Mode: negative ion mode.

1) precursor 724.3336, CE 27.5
strong (>30%): 61.9883 724.3334 [C39H50NO12- precursor] 682.3228 99.0452 [C5H7O2-] 59.0138 [C2H3O2-]
medium (5-30%): 706.3235 [C39H48NO11- loss of H2O] 622.3025 [C35H44NO9- loss of C4H6O3] 503.2288 [C27H35O9-] 664.3116 683.3291 121.0295 [C7H5O2-] 295.1547
weak (<5%): 707.3282 209.1189 [C12H17O3-] 640.3140 [C35H46NO10- loss of C4H4O2] 71.0136 88.9880 147.0451 661.2947 85.0295 624.2797 504.2319 596.3237 109.0659 160.0765 246.1133 159.0685 585.2670
What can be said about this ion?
The ion is C39H50NO12-.

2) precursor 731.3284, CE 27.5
strong (>30%): 59.0138 [C2H3O2-] 61.9883 731.3274 [C38H51O14- precursor] 99.0452 [C5H7O2-]
medium (5-30%): 649.2859 673.3237 [C36H49O12- loss of C2H2O2] 671.3118 639.2791 591.2803 653.2964 [C36H45O11- loss of C2H6O3] 85.0296 [C4H5O2-] 597.2711 [C33H41O10- loss of C5H10O4] 73.0295 [C3H5O2-] 152.0479 121.0294 [C7H5O2-] 87.0089 [C3H3O3-] 71.0137 [C3H3O2-] 473.2533 621.2697 154.0634 209.1180 [C12H17O3-] 674.3204 75.0086 [C2H3O3-] 225.1130 [C12H17O4-]
weak (<5%): 96.9599 655.3170 713.3199 [C38H49O13- loss of H2O] 672.3068
Best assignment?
The ion is C38H51O14-.

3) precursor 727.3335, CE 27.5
strong (>30%): 99.0452 [C5H7O2-] 635.2858 [C36H43O10- loss of C3H8O3] 59.0138 [C2H3O2-]
medium (5-30%): 509.2549 [C30H37O7-] 61.9883 636.2886 553.2439 667.3114 591.2973 [C35H43O8- loss of C4H8O5] 491.2439 [C30H35O6-] 535.2334 [C31H35O8- loss of C8H16O5] 427.2132 [C25H31O6-]
weak (<5%): 510.2598 668.3163 507.2365 213.0922 585.2700 455.2425 554.2466 121.0294 199.0763 409.2007 133.0660 100.0486 187.1122 365.1750 97.0658 215.1075
Annotation?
The ion is C39H51O13-.

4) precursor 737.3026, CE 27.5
strong (>30%): 59.0138 [C2H3O2-]
medium (5-30%): 61.9883 677.3166 515.2650 [C29H39O8-] 471.2752 [C28H39O6-] 473.2539 633.2961 635.3069 [C33H47O12- loss of C3H2O4] 99.0452 [C5H7O2-] 88.9881 [C2HO4-] 87.0088 [C3H3O3-]
weak (<5%): 121.0296 [C7H5O2-] 429.2659 71.0139 623.2490 72.9931 135.0302 89.0244 209.1177 347.2221 85.0295 625.2673 633.3897 678.3190 516.2696 455.2426 634.3000 101.0247
Annotation?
The ion is C36H49O16-.

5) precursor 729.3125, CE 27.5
strong (>30%): 59.0138 [C2H3O2-] 637.2650 99.0452 [C5H7O2-] 509.2546 [C30H37O7-]
medium (5-30%): 593.2750 669.2900 427.2130 [C25H31O6-] 638.2696 493.2240 [C29H33O7-] 551.2657 [C32H39O8- loss of C6H10O6] 61.9883 537.2123
weak (<5%): 595.2555 [C33H39O10- loss of C5H10O4] 213.0915 594.2794 553.2462 185.0973 539.2639 409.2019 199.0766 455.2435 510.2581 511.2303 71.0097 107.0503 135.0445 111.0450 198.0688
Best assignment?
The ion is C38H49O14-.

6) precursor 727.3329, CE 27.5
strong (>30%): 59.0138 [C2H3O2-] 509.2541 99.0452 [C5H7O2-] 591.2958
medium (5-30%): 623.3223 [C36H47O9- loss of C3H4O4] 61.9883 541.2814 [C31H41O8- loss of C8H10O5] 427.2124 [C25H31O6-] 592.2992 510.2569 199.0768 [C13H11O2-] 667.3113 624.3276 213.0923 [C14H13O2-]
weak (<5%): 141.0167 491.2482 121.0293 [C7H5O2-] 409.2000 585.2701 481.2585 635.2870 133.0657 161.0970 542.2840 144.0663 365.1758 361.1796 295.1338
Best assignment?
The ion is C39H51O13-.

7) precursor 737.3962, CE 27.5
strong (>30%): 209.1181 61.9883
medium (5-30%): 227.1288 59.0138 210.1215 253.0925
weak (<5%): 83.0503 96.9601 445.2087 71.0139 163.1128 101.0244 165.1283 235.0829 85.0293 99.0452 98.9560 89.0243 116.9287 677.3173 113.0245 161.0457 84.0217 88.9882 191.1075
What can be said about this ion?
Unknown.

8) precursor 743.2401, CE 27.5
strong (>30%): 743.2397 [C33H43O19- precursor] 168.0065 [C7H4O5-•] 125.0245 [C6H5O3-] 289.1116 96.9601 149.9958
medium (5-30%): 124.0166 [C6H4O3-•] 59.0138 [C2H3O2-] 169.0142 [C7H5O5-] 123.0090 71.0138 [C3H3O2-] 331.0669 [C13H15O10-]
weak (<5%): 61.9883 290.1151 89.0246 [C3H5O3-] 101.0244 [C4H5O3-] 291.1100 [C12H19O8-] 69.0345 [C4H5O-] 97.0296 [C5H5O2-] 79.9574 113.0245 [C5H5O3-] 98.9558 85.0295 313.0562 95.0139 107.0136 83.0138 137.0241
What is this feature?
Ion C33H43O19-, likely [M-H]- of C33H44O19; structure open.

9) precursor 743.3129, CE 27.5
strong (>30%): 59.0138 [C2H3O2-]
medium (5-30%): 387.2023 [C19H31O8-] 71.0138 [C3H3O2-] 269.1030 [C13H17O6-] 311.1136 [C15H19O7-] 101.0244 [C4H5O3-] 85.0295 [C4H5O2-] 113.0245 [C5H5O3-]
weak (<5%): 161.0456 [C6H9O5-] 73.0295 89.0244 99.0089 83.0138 138.0201 129.0195 167.0349 388.2075 57.0345 159.0306 355.1042
Best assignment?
Best ion formula, uncertain: C35H51O17-.

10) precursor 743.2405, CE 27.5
strong (>30%): 743.2394 [C33H43O19- precursor] 168.0064 [C7H4O5-•] 125.0245 [C6H5O3-] 149.9958
medium (5-30%): 124.0166 [C6H4O3-•] 169.0141 [C7H5O5-] 59.0138 [C2H3O2-] 123.0088 331.0661 71.0138 [C3H3O2-]
weak (<5%): 151.0039 89.0244 [C3H5O3-] 61.9883 97.0294 [C5H5O2-] 101.0242 [C4H5O3-] 95.0139 [C5H3O2-] 699.3642 85.0294 [C4H5O2-] 313.0566 [C13H13O9-] 69.0343 137.0242 83.0136 107.0138 167.0350 133.0139 205.1225 563.1736 113.0244
Which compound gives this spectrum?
Ion C33H43O19-, likely [M-H]- of C33H44O19; structure open.

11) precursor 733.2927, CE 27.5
strong (>30%): 733.2921 [C33H49O18- precursor] 553.2289 [C27H37O12- loss of C6H12O6] 59.0138 [C2H3O2-] 71.0138 [C3H3O2-] 187.1128 [C13H15O-]
medium (5-30%): 89.0244 [C3H5O3-] 101.0244 [C4H5O3-] 205.1234 [C13H17O2-] 535.2184 [C27H35O11- loss of C6H14O7] 161.1337 [C12H17-] 113.0244 [C5H5O3-] 85.0295 [C4H5O2-] 554.2299 111.0452 [C6H7O2-] 119.0349 [C4H7O4-] 715.2818 [C33H47O17- loss of H2O] 161.0454 [C6H9O5-] 97.0661 [C6H9O-] 303.1092 [C13H19O8-] 73.0294 [C3H5O2-]
weak (<5%): 231.1019 249.1127 96.9601 61.9881 141.0556 [C7H9O3-] 83.0138 [C4H3O2-] 72.9931 [C2HO3-] 95.0137 [C5H3O2-]
Which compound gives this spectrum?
The ion is C33H49O18-.

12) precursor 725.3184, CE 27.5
strong (>30%): 99.0452 [C5H7O2-] 59.0138 [C2H3O2-]
medium (5-30%): 61.9883 725.3142 [C39H49O13- precursor] 137.0972 [C9H13O-] 567.2603 [C32H39O9- loss of C7H10O4]
weak (<5%): 439.2133 [C26H31O6-] 135.0452 649.3036 133.0660 467.2091 407.1860 541.2805 215.1082 75.0086 681.3278 100.0485 499.2339 607.2929 107.0503 83.0502 549.2498 111.0452 485.2176 245.1177 96.9601 213.0918 507.2405
What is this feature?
The ion is C39H49O13-.

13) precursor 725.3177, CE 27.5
strong (>30%): 99.0452 [C5H7O2-]
medium (5-30%): 61.9883 59.0138 [C2H3O2-] 725.3177 [C39H49O13- precursor] 121.0295 [C7H5O2-] 137.0972 [C9H13O-] 439.2130 [C26H31O6-] 567.2601 [C32H39O9- loss of C7H10O4] 147.0452 [C9H7O2-]
weak (<5%): 215.1076 [C14H15O2-] 649.3015 [C37H45O10- loss of C2H4O3] 681.3285 [C38H49O11- loss of CO2] 407.1862 [C25H27O5-] 467.2074 607.2889 133.0660 499.2334 135.0453 549.2505 88.9880 100.0487 245.1179 83.0504 107.0501 639.3215 213.0917 71.0139 485.2176
Identity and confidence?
The ion is C39H49O13-.

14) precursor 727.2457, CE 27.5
strong (>30%): 727.2450 [C33H43O18- precursor] 152.0115 [C7H4O4-•] 108.0217 [C6H4O2-•]
medium (5-30%): 109.0296 [C6H5O2-] 153.0195 [C7H5O4-] 59.0138 [C2H3O2-] 315.0720 [C13H15O9-] 71.0138 [C3H3O2-] 547.1821 [C27H31O12- loss of C6H12O6] 101.0243 [C4H5O3-] 85.0295 [C4H5O2-] 89.0245 [C3H5O3-] 503.1906
weak (<5%): 113.0246 [C5H5O3-] 95.0137 [C5H3O2-] 187.1131 [C13H15O-] 683.3418 73.0294 151.0398 548.1835 123.0451 161.1335 205.1230 61.9881 161.0454 163.0396 81.0345 165.0190
What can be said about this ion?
Ion C33H43O18-, likely [M-H]- of C33H44O18; structure open.

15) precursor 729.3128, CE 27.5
strong (>30%): 59.0138 [C2H3O2-] 637.2648 99.0452 [C5H7O2-] 509.2545 [C30H37O7-] 61.9883 593.2755 [C34H41O9- loss of C4H8O5]
medium (5-30%): 638.2684 669.2920 [C36H45O12- loss of C2H4O2] 427.2122 493.2228 537.2123 551.2658 [C32H39O8- loss of C6H10O6] 595.2570 [C33H39O10- loss of C5H10O4]
weak (<5%): 510.2572 213.0914 594.2802 670.2975 555.2208 121.0294 147.0451 553.2432 539.2647 469.2251 85.0297 409.2004 428.2170 133.0660 569.2410
Which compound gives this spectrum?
The ion is C38H49O14-.

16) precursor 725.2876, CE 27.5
strong (>30%): 351.1296 [C14H23O10-] 57.0345 [C3H5O-] 99.0452 [C5H7O2-] 59.0138 [C2H3O2-] 207.0874 [C8H15O6-]
medium (5-30%): 101.0244 [C4H5O3-] 85.0295 [C4H5O2-] 125.0245 [C6H5O3-] 191.0197 [C6H7O7-] 249.0977 [C10H17O7-] 71.0138 [C3H3O2-] 209.0305 [C6H9O8-] 352.1330 73.0294 [C3H5O2-] 103.0400 [C4H7O3-] 113.0245 [C5H5O3-] 289.1291
weak (<5%): 161.0458 [C6H9O5-] 129.0192 83.0138 385.0763 143.0348 147.0299 111.0086 99.0089 87.0451 100.0487 61.9882
Best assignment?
Best ion formula, uncertain: C31H49O19-.

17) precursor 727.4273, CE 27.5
strong (>30%): 727.4272 [C38H63O13- precursor] 277.2172 [C18H29O2-] 171.1027 [C9H15O3-] 59.0138 [C2H3O2-]
medium (5-30%): 169.1234 [C10H17O2-] 61.9883 278.2214
weak (<5%): 556.1917 709.4128 71.0138 [C3H3O2-] 101.0243 [C4H5O3-] 151.1126 [C10H15O-] 253.0931 [C9H17O8-] 557.1893 642.2338 89.0242 235.0825 683.2517 113.0247 675.2257 213.1134 643.2355 231.1233 170.1267 97.0655 127.1127 85.0298 145.0513
Annotation?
The ion is C38H63O13-.

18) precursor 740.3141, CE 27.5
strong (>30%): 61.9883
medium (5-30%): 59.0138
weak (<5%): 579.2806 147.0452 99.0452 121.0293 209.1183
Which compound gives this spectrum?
Unknown.

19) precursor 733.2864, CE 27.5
strong (>30%): 59.0138 [C2H3O2-] 147.0452 [C9H7O2-] 733.2858 [C40H45O13- precursor]
medium (5-30%): 161.0608 [C10H9O2-] 689.2958 61.9883 133.0660 [C9H9O-] 131.0503 [C9H7O-] 657.2701 605.2767 [C35H41O9- loss of C5H4O4] 597.2483 615.2617 [C36H39O9- loss of C4H6O4] 85.0295 [C4H5O2-] 647.2833
weak (<5%): 148.0484 425.1955 690.3016 573.2492 [C34H37O8- loss of C6H8O5] 467.2065 145.0657 629.2758 213.0913 527.2373 135.0448 171.0448 83.0501 111.0448 485.2177
Best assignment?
The ion is C40H45O13-.

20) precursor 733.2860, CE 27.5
strong (>30%): 59.0138 [C2H3O2-] 147.0452 [C9H7O2-] 733.2833 [C40H45O13- precursor] 101.0608 [C5H9O2-]
medium (5-30%): 161.0608 [C10H9O2-] 657.3016 689.2988 [C39H45O11- loss of CO2] 99.0452 [C5H7O2-] 61.9883 133.0660 [C9H9O-] 131.0502 [C9H7O-] 597.2493 [C36H37O8- loss of C4H8O5] 605.2713 71.0138 [C3H3O2-] 171.0453 [C11H7O2-] 615.2587 99.0088 [C4H3O3-] 445.2223 101.0246 [C4H5O3-] 647.2834
weak (<5%): 673.2789 83.0502 [C5H7O-] 111.0446 [C6H7O2-] 135.0449 [C8H7O2-] 527.2314 [C29H35O9-] 690.3030 73.0293 [C3H5O2-] 107.0503
What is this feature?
The ion is C40H45O13-.

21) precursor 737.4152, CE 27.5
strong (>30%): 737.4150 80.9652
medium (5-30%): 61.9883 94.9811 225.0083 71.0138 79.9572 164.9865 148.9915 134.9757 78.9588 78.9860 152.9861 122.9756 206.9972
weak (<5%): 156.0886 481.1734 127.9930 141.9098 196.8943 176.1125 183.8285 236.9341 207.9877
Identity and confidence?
Not annotated.

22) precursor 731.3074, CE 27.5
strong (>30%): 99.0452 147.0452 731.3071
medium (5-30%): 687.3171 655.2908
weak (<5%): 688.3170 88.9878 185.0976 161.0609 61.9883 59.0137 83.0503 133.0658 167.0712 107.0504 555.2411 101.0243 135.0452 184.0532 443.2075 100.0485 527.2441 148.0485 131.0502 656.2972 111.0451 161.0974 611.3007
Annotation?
Not annotated.

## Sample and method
Source given for the study: Melia azedarach
Instrument: Q Exactive
Study: Reference metabolome of Melia azedarach, several tissues, redundant spectra removed
